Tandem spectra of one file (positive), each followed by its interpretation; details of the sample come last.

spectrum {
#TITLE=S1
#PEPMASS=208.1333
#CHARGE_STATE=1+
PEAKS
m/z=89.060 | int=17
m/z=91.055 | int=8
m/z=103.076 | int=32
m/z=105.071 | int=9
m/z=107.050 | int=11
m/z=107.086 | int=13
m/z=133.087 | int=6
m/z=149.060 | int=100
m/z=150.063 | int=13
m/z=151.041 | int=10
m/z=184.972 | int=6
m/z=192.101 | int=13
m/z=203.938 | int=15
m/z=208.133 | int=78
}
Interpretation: Ion formula C12H18NO2+; adduct and structure open. Estimated probability 1.00. RT = 19 s.
Peak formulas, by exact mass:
- 91.055 = C7H7+
- 103.076 = C5H11O2+
- 105.071 = C8H9+
- 107.050 = C7H7O+
- 107.086 = C8H11+
- 149.060 = C9H9O2+ (loss of C3H9N)
- 192.101 = C11H14NO2+ (loss of CH4)
- 208.133 = C12H18NO2+ (precursor)

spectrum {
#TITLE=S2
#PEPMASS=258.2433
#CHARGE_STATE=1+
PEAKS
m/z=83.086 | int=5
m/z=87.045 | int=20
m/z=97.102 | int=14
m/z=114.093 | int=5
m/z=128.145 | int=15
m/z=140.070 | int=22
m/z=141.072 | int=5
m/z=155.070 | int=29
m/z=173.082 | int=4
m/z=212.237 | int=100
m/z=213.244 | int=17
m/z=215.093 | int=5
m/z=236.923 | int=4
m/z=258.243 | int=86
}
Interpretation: Likely formula C15H31NO2 ([M+H]+, ion C15H32NO2+). Estimated probability 0.98. RT = 257 s.
Peak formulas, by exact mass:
- 83.086 = C6H11+
- 87.045 = C4H7O2+
- 97.102 = C7H13+
- 114.093 = C6H12NO+
- 128.145 = C8H18N+
- 212.237 = C14H30N+ (loss of CH2O2)
- 258.243 = C15H32NO2+ (precursor)
Ranked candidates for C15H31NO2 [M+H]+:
- CCCCCCCC(NCCCCCC)C(=O)O (in silico) 0.11
- 2-aminopentadecanoic acid, CCCCCCCCCCCCCC(N)C(=O)O 0.08
- CCCCCCCNC(CCCCCC)C(=O)O (in silico) 0.03
- none of these 0.78

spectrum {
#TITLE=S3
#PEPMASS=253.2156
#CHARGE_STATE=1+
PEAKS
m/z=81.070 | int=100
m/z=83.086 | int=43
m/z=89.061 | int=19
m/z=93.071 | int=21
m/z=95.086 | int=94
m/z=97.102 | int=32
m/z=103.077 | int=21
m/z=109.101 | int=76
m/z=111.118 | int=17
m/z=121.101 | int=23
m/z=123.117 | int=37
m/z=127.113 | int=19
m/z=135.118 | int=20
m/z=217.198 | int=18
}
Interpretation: Level 3: related to FA 20:2, with -C4H8 (-56.0626 Da). Ion C16H29O2+, neutral C16H28O2. Likely change: C4H8 fewer (shorter chain). The link is tentative. RT = 383 s.
Peak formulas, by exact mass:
- 81.070 = C6H9+
- 83.086 = C6H11+
- 93.071 = C7H9+
- 95.086 = C7H11+
- 97.102 = C7H13+
- 109.101 = C8H13+
- 111.118 = C8H15+
- 121.101 = C9H13+
- 123.117 = C9H15+
- 135.118 = C10H15+
- 217.198 = C16H25+ (loss of 2 H2O)

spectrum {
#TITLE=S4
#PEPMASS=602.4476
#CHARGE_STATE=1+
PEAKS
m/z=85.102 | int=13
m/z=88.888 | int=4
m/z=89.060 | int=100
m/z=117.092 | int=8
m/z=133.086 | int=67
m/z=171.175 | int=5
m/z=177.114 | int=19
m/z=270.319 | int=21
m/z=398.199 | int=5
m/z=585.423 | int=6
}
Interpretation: Ion formula C29H64NO11+; adduct and structure open. Estimated probability 1.00. RT = 343 s.
Peak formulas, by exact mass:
- 85.102 = C6H13+
- 89.060 = C4H9O2+
- 117.092 = C6H13O2+
- 133.086 = C6H13O3+
- 171.175 = C11H23O+
- 177.114 = C8H17O4+
- 270.319 = C18H40N+
- 585.423 = C29H61O11+ (loss of NH3)

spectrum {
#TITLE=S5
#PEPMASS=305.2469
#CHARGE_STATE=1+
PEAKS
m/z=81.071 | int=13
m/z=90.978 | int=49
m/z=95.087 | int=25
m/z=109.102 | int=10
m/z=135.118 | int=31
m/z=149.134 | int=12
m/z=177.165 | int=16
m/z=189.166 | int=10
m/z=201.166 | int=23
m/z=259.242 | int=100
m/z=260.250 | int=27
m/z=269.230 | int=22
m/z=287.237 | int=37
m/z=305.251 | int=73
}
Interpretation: Ion formula C20H33O2+; adduct and structure open. Estimated probability 1.00. RT = 474 s.
Peak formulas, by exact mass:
- 81.071 = C6H9+
- 95.087 = C7H11+
- 109.102 = C8H13+
- 135.118 = C10H15+
- 149.134 = C11H17+
- 177.165 = C13H21+
- 189.166 = C14H21+
- 201.166 = C15H21+
- 259.242 = C19H31+ (loss of CH2O2)
- 269.230 = C20H29+ (loss of 2 H2O)
- 287.237 = C20H31O+ (loss of H2O)
- 305.251 = C20H33O2+ (precursor)

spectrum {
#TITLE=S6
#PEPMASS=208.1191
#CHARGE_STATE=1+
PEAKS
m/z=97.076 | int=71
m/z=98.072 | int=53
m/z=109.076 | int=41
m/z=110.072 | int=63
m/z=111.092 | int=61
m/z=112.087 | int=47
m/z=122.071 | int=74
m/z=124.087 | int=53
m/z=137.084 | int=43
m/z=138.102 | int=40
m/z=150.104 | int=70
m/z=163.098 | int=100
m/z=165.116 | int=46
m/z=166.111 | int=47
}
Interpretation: Ion formula C9H14N5O+; adduct and structure open. This ion alone may not settle the call. Estimated probability 0.94. RT = 588 s.
Peak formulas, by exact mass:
- 97.076 = C5H9N2+
- 98.072 = C4H8N3+
- 109.076 = C6H9N2+ (loss of C3H5N3O)
- 110.072 = C5H8N3+ (loss of C4H6N2O)
- 111.092 = C6H11N2+ (loss of C3H3N3O)
- 112.087 = C5H10N3+ (loss of C4H4N2O)
- 122.071 = C6H8N3+ (loss of C3H6N2O)
- 124.087 = C6H10N3+ (loss of C3H4N2O)
- 137.084 = C6H9N4+ (loss of C3H5NO)
- 138.102 = C7H12N3+ (loss of C2H2N2O)
- 150.104 = C8H12N3+ (loss of CH2N2O)
- 163.098 = C8H11N4+ (loss of CH3NO)
- 165.116 = C8H13N4+ (loss of HNCO)

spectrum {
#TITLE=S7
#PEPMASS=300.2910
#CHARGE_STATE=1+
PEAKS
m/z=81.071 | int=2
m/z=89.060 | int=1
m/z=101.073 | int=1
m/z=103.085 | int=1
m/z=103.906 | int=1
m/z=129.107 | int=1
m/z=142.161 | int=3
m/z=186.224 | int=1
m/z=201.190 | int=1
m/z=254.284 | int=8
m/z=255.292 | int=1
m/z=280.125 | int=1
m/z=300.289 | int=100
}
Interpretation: Ion formula C18H38NO2+; adduct and structure open. Estimated probability 0.92. RT = 267 s.
Peak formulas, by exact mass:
- 81.071 = C6H9+
- 142.161 = C9H20N+
- 186.224 = C12H28N+
- 254.284 = C17H36N+ (loss of CH2O2)
- 300.289 = C18H38NO2+ (precursor)
Ranked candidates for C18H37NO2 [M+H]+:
- 2-(octylamino)decanoic acid, CCCCCCCCNC(CCCCCCCC)C(=O)O 0.20
- 2-(12-methyltridecylamino)butanoic acid, CCC(NCCCCCCCCCCCC(C)C)C(=O)O 0.04
- 2-(dodecylamino)-4-methylpentanoic acid, CCCCCCCCCCCCNC(CC(C)C)C(=O)O 0.04
- 2-(propylamino)pentadecanoic acid, CCCCCCCCCCCCCC(NCCC)C(=O)O 0.04
- none of these 0.68

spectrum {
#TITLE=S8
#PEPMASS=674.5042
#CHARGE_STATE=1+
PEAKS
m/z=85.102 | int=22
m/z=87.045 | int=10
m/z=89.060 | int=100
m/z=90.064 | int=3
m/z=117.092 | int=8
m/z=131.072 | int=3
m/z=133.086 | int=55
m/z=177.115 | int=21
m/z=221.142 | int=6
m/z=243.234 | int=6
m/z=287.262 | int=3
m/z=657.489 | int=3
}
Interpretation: Ion formula C33H72NO12+; adduct and structure open. Estimated probability 1.00. RT = 385 s.
Peak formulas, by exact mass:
- 85.102 = C6H13+
- 87.045 = C4H7O2+
- 89.060 = C4H9O2+
- 117.092 = C6H13O2+
- 133.086 = C6H13O3+
- 243.234 = C15H31O2+

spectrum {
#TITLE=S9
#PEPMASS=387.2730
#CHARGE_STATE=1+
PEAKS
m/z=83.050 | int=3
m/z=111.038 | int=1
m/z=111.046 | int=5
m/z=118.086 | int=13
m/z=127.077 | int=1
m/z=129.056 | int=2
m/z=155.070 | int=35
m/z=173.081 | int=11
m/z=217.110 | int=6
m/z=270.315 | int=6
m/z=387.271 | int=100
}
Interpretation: Likely formula C19H40O6 ([M+Na]+, ion C19H40NaO6+). This ion alone may not settle the call. Estimated probability 0.93. RT = 341 s.
Peak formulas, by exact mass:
- 83.050 = C5H7O+
- 111.046 = C6H7O2+
- 129.056 = C6H9O3+
- 387.271 = C19H40NaO6+ (precursor)

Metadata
Sample origin: Homo sapiens
Acquired on: Q Exactive
Preparation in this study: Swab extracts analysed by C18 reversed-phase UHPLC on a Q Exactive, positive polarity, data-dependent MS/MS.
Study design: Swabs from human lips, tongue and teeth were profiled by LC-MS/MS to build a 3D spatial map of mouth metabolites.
Material: mouth swab
Method: C18 RP-UHPLC, Q Exactive, positive mode
Study: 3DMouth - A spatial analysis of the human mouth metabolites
